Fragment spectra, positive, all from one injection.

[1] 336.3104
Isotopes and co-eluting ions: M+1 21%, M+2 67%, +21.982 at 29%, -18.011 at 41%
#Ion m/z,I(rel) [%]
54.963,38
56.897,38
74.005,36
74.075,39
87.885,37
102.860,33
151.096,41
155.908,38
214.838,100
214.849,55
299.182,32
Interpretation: No confident match or formula. Retention 2.2 min. CE 30.

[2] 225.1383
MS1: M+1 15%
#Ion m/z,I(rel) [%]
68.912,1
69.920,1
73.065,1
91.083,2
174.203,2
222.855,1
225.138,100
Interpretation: No confident match or formula. Retention 0.9 min. CE 30.

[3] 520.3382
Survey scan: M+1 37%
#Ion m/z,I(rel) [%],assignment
104.107,42,C5H14NO+
110.995,22,C4HNO3+•
113.966,21,
184.073,55,C5H15NO4P+
209.146,25,
231.187,22,
270.821,23,
278.861,24,
302.793,100,
345.109,25,
508.430,24,
Interpretation: lysophosphatidylcholine; LPC 18:2; C26H50NO7P; [M+H]+. Double-bond position and branching are not determined. Retention 2.2 min. CE 30.

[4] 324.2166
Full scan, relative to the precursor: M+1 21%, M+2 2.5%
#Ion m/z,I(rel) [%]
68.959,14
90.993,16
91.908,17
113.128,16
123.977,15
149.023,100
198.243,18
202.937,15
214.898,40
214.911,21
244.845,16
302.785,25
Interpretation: Unassigned. Retention 1.7 min. CE 30.

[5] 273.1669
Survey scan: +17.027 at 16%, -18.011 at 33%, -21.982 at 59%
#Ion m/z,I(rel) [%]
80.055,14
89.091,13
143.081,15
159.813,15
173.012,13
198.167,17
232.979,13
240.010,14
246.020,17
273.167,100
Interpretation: No confident match or formula. Retention 0.3 min. CE 30.

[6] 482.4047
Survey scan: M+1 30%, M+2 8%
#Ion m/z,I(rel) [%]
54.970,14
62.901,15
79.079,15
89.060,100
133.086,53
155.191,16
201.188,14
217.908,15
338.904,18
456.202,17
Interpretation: No confident match or formula. Retention 0.7 min. CE 30.

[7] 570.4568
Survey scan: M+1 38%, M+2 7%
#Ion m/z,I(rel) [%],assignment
89.060,100,C4H9O2+
133.086,79,C6H13O3+
133.095,10,
133.839,11,
177.112,18,C8H17O4+
432.982,12,
441.140,13,
511.838,13,
Interpretation: C29H64NO9+; most likely C29H60O9 as [M+NH4]+. No structure assigned. Class: Organooxygen compounds. Retention 0.3 min. CE 30.
Candidates for C29H60O9 [M+NH4]+, with the chance of each: CCCCCCCCCCCC(C)OCCOCCOCCOCCOCCOCCOCCOCCO 0.26; CCCCCCCCCCCCCOCCOCCOCCOCCOCCOCCOCCOCCO 0.14; CCCCCCCCCCC(CC)OCCOCCOCCOCCOCCOCCOCCOCCO (in silico) 0.04; CCCCCCC(CCCCCC)OCCOCCOCCOCCOCCOCCOCCOCCO (in silico) 0.03; other 0.53

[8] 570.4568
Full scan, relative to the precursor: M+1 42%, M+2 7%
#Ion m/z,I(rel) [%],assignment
62.000,15,
89.060,100,C4H9O2+
133.086,78,C6H13O3+
177.112,20,C8H17O4+
184.073,17,C9H12O4+•
188.035,10,
234.069,9,
298.180,11,
349.917,10,
531.614,10,
Interpretation: C29H64NO9+; most likely C29H60O9 as [M+NH4]+. No structure assigned. Retention 1.9 min. CE 30.
Candidates for C29H60O9 [M+NH4]+, with the chance of each: CCCCCCCCCCCC(C)OCCOCCOCCOCCOCCOCCOCCOCCO 0.26; CCCCCCCCCCCCCOCCOCCOCCOCCOCCOCCOCCOCCO 0.14; CCCCCCCCCCC(CC)OCCOCCOCCOCCOCCOCCOCCOCCO (in silico) 0.04; CCCCCCC(CCCCCC)OCCOCCOCCOCCOCCOCCOCCOCCO (in silico) 0.03; other 0.53

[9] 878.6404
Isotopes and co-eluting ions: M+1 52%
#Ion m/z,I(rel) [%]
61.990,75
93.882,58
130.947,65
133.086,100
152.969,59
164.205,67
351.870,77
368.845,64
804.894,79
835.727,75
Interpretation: Unknown. Retention 0.8 min. CE 30.

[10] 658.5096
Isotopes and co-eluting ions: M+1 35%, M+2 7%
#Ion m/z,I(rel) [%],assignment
56.933,12,
62.004,14,
89.060,100,C4H9O2+
133.086,65,C6H13O3+
177.112,22,C8H17O4+
310.665,16,
546.402,13,
Interpretation: C33H72NO11+; most likely C33H68O11 as [M+NH4]+. No structure assigned. Retention 0.2 min. CE 30.
Candidates for C33H68O11 [M+NH4]+, with the chance of each: C13-Alcohol-10-ethoxylate, CCCCCCCCCCCCCOCCOCCOCCOCCOCCOCCOCCOCCOCCOCCO 0.30; CC(C)CCCCCCCCCCOCCOCCOCCOCCOCCOCCOCCOCCOCCOCCO 0.04; other 0.66

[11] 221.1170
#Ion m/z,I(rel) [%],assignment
137.060,35,C8H9O2+ (C5H8O lost)
165.054,34,C9H9O3+ (C4H8 lost)
193.122,35,C12H17O2+ (CO lost)
221.117,100,C13H17O3+ precursor
Interpretation: C13H17O3+; most likely C13H16O3 as [M+H]+. No structure assigned. Retention 1.3 min. CE 30.
Candidates for C13H16O3 [M+H]+, with the chance of each: 8-methoxy-2,2-dimethyl-3,4-dihydrochromene-6-carbaldehyde, COc1cc(C=O)cc2c1OC(C)(C)CC2 0.20; 7-methoxy-2,2-dimethyl-3,4-dihydrochromene-6-carbaldehyde, COc1cc2c(cc1C=O)CCC(C)(C)O2 0.04; 2-hydroxy-4-methoxy-5-(2-methylbut-3-en-2-yl)benzaldehyde, C=CC(C)(C)c1cc(C=O)c(O)cc1OC 0.03; other 0.73

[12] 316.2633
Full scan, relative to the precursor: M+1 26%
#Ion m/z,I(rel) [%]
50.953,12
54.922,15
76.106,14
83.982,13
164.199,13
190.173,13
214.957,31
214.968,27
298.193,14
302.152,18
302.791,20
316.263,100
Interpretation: No confident match or formula. Retention 2.2 min. CE 30.

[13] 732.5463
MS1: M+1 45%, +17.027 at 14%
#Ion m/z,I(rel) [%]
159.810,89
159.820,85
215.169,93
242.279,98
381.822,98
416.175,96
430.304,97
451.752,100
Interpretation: Not annotated. Retention 2.2 min. CE 30.

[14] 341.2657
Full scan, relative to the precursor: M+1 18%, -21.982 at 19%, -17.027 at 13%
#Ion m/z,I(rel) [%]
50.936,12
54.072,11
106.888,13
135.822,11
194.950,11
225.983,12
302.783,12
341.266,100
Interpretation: Not annotated. Retention 0.8 min. CE 30.

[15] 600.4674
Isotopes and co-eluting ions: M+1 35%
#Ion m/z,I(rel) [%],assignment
56.035,24,
76.004,22,
86.003,20,
89.060,100,C4H9O2+
133.086,87,C6H13O3+
227.751,21,
248.058,23,
281.175,23,C16H25O4+
449.519,22,
Interpretation: Ion formula C30H66NO10+; adduct and structure open. Retention 0.4 min. CE 30.

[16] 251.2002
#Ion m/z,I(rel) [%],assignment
59.001,30,
59.050,100,C3H7O+
141.909,26,
Interpretation: Ion formula C16H27O2+; adduct and structure open. Retention 1.5 min. CE 30.

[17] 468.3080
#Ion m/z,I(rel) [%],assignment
64.928,14,
89.060,31,C4H9O2+
96.128,16,
104.107,23,C5H14NO+
133.086,33,C6H13O3+
184.073,100,C5H15NO4P+
215.219,21,
215.229,48,
215.243,14,
302.792,21,
369.190,17,
409.865,17,
Interpretation: Ion formula C22H47NO7P+; adduct and structure open. Class: Glycerophospholipids. Retention 1.6 min. CE 30.

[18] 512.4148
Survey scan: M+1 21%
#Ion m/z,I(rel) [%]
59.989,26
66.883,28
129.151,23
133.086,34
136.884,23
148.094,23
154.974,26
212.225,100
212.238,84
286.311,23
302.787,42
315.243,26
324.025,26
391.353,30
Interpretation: No confident match or formula. Retention 2.3 min. CE 30.

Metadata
Acquired on: Thermo Q Exactive HF-X Orbitrap
Run details: method: data-dependent MS2, positive mode; run type: pooled QC; material: Hep3B Cells; chromatography: Reversed phase; Thermo Accucore C30 (150 x 2.1mm,2.6um)
Dataset: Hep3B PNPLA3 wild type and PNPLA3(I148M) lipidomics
